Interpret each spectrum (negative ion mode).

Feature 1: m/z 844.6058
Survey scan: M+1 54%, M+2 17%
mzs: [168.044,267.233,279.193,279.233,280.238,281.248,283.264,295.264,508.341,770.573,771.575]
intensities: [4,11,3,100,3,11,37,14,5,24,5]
assignment: ["C4H11NO4P-","C17H31O2-",null,"C18H31O2-",null,"C18H33O2-","C18H35O2-","C19H35O2-","C25H51NO7P-",null,null]
Best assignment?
Lipid: PC 18:0_18:2 (C44H84NO8P, [M+CH3COO]-). Retention 837 s. CE 30.

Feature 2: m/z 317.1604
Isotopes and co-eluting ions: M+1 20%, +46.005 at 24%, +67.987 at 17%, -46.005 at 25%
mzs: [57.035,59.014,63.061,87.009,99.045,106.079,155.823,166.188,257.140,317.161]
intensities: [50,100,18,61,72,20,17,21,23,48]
assignment: ["C3H5O-","C2H3O2-",null,"C3H3O3-","C5H7O2-","C8H10-•",null,null,"C13H21O5-","C15H25O7- (precursor)"]
What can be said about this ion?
Composition C15H25O7-; not identified further. (p = 0.92). Retention 837 s. CE 30.

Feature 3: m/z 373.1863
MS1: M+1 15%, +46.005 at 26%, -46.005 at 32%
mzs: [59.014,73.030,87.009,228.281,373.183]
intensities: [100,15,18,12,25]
assignment: ["C2H3O2-","C3H5O2-","C3H3O3-",null,"C18H29O8- (precursor)"]
What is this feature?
Composition C18H29O8-; not identified further. (p = 0.98). Retention 837 s. CE 30.

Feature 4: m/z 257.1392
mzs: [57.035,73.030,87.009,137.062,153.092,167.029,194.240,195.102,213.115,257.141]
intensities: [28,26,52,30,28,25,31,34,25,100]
assignment: ["C3H5O-","C3H5O2-","C3H3O3-","C8H9O2-","C9H13O2-",null,null,"C11H15O3-",null,"C13H21O5- (precursor)"]
What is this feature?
Composition C13H21O5-; not identified further. (p = 0.97). Retention 837 s. CE 30.

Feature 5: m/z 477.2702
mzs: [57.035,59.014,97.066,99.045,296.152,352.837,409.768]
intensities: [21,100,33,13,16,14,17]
assignment: ["C3H5O-","C2H3O2-","C6H9O-","C5H7O2-",null,null,null]
Best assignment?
Composition C23H41O10-; not identified further. Another ion of the same compound would help confirm this. (p = 0.90). Retention 837 s. CE 30.

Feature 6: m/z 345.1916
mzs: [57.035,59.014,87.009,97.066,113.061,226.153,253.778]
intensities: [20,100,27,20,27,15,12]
assignment: ["C3H5O-","C2H3O2-","C3H3O3-","C6H9O-","C6H9O2-",null,null]
What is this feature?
Composition C17H29O7-; not identified further. (p = 0.98). Retention 837 s. CE 30.

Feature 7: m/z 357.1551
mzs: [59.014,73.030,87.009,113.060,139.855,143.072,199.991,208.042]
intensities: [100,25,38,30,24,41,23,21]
assignment: ["C2H3O2-","C3H5O2-","C3H3O3-","C6H9O2-",null,"C7H11O3-",null,null]
Best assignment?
Composition C17H25O8-; not identified further. (p = 0.95). Retention 837 s. CE 30.

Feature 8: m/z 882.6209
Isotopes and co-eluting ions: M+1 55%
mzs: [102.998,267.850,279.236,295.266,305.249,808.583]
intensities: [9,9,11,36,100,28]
assignment: [null,null,null,null,"C20H33O2-",null]
What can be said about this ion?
[M+CH3COO]- of PC 19:1_20:3, C47H86NO8P (rule-based lipid annotation). Retention 838 s. CE 30.

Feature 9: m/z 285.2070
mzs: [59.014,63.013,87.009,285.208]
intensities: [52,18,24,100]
assignment: ["C2H3O2-",null,"C3H3O3-","C16H29O4- (precursor)"]
What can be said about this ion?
Composition C16H29O4-; not identified further. (p = 0.97). Retention 838 s. CE 30.

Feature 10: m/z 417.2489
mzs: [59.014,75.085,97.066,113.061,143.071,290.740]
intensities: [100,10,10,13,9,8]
assignment: ["C2H3O2-",null,"C6H9O-","C6H9O2-","C7H11O3-",null]
Identity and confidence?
Composition C21H37O8-; not identified further. (p = 0.97). Retention 838 s. CE 30.

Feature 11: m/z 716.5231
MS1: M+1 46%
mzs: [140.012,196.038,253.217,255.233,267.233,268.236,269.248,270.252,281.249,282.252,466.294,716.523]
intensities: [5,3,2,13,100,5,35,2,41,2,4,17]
assignment: ["C2H7NO4P-",null,null,"C16H31O2-","C17H31O2-",null,"C17H33O2-",null,"C18H33O2-",null,"C22H45NO7P-","C39H75NO8P- (precursor)"]
Which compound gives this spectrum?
Lipid: PE 34:1 (C39H76NO8P, [M-H]-). Only the total of carbons and double bonds is known. Retention 838 s. CE 30.

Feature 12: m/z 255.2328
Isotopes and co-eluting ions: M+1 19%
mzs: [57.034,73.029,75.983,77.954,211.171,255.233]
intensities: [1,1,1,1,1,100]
assignment: ["C3H5O-","C3H5O2-",null,null,"C13H23O2-","C16H31O2- (precursor)"]
Which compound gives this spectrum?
Composition C16H31O2-; not identified further. May be an in-source fragment. (p = 0.97). Retention 839 s. CE 30.

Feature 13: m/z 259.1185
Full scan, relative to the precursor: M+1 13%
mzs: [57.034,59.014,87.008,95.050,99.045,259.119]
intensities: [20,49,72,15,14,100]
assignment: ["C3H5O-","C2H3O2-","C3H3O3-","C6H7O-","C5H7O2-","C12H19O6- (precursor)"]
What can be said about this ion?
Composition C12H19O6-; not identified further. (p = 0.99). Retention 839 s. CE 30.

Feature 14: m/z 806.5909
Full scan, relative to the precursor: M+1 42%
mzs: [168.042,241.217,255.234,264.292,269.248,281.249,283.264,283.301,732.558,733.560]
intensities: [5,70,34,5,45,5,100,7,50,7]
assignment: ["C4H11NO4P-","C15H29O2-","C16H31O2-",null,"C17H33O2-","C18H33O2-","C18H35O2-","C19H39O-",null,null]
Identity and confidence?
Level 3: PC 33:0 | C41H82NO8P | [M+CH3COO]-. Retention 839 s. CE 30.

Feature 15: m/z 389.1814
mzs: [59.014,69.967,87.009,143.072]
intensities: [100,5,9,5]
assignment: ["C2H3O2-",null,"C3H3O3-","C7H11O3-"]
Annotation?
Composition C18H29O9-; not identified further. (p = 0.98). Retention 839 s. CE 30.

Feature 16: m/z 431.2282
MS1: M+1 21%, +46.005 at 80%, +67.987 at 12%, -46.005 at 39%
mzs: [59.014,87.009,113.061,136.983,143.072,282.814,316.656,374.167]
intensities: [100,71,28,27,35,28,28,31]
assignment: ["C2H3O2-","C3H3O3-","C6H9O2-",null,"C7H11O3-",null,null,null]
What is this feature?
Composition C21H35O9-; not identified further. (p = 0.95). Retention 839 s. CE 30.

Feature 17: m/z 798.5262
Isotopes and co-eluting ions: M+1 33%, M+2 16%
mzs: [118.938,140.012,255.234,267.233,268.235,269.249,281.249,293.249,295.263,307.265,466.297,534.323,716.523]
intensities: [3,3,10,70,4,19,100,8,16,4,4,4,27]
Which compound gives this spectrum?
No confident match or formula. Retention 839 s. CE 30.

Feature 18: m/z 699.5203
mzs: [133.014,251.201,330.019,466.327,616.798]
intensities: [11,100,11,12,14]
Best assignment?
Unassigned. Retention 839 s. CE 30.

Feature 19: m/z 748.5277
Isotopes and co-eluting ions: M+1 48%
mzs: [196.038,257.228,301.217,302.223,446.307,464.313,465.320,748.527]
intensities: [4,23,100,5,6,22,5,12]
assignment: ["C5H11NO5P-","C19H29-","C20H29O2-",null,null,null,null,"C43H75NO7P- (precursor)"]
Best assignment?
Ion C43H75NO7P-, likely [M-H]- of C43H76NO7P; structure open. (p = 1.00). Retention 840 s. CE 30.

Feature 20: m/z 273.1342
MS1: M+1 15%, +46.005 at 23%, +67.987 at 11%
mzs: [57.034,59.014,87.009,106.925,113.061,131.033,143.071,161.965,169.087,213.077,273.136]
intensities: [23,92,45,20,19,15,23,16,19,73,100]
assignment: ["C3H5O-","C2H3O2-","C3H3O3-",null,"C6H9O2-",null,"C7H11O3-",null,"C9H13O3-","C10H13O5-","C13H21O6- (precursor)"]
Best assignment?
Composition C13H21O6-; not identified further. (p = 1.00). Retention 840 s. CE 30.

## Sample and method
Organism or sample type: Caenorhabditis elegans
Instrument: Thermo Orbitrap ID-X Tribrid
Material: whole worms (day 1 adults)
Method: negative mode lipidomics, C18
Genotype: osm-8(dr170) ptr-23(dr180) double mutant
Time: day 1 adult
Medium: NGM plates with OP50, 51 mM NaCl
Sample: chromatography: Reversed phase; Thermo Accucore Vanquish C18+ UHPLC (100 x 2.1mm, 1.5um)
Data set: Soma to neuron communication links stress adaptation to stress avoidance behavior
